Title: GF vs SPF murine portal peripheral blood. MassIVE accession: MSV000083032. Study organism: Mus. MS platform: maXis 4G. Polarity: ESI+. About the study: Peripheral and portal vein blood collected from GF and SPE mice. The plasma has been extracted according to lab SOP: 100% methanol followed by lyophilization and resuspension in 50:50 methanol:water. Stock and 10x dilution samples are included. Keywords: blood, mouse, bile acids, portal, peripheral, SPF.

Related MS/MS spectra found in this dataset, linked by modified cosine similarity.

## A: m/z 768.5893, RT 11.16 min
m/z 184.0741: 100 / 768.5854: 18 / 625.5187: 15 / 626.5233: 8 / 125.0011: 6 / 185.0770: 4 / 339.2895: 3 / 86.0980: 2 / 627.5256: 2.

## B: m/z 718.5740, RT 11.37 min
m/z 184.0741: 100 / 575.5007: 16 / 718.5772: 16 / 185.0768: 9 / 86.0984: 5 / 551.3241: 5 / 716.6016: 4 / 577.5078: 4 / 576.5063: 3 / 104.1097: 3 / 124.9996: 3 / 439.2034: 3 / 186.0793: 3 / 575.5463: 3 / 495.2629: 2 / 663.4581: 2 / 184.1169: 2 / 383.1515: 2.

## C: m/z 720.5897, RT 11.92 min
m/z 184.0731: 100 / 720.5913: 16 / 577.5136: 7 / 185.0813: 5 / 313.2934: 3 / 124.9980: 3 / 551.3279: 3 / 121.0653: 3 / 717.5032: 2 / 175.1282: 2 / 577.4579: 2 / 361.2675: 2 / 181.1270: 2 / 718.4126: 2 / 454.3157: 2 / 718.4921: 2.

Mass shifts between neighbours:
A vs B: delta m/z 50.0153, +C4H2
A vs C: delta m/z 47.9996, +C4

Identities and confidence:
A: ether phosphatidylcholine; PC O-36:4; C44H82NO7P; [M+H]+.
B: [M+H]+ of PC O-32:1, C40H80NO7P (rule-based lipid annotation).
C: Level 3: PC O-32:0 | C40H82NO7P | [M+H]+. Only the total of carbons and double bonds is known.
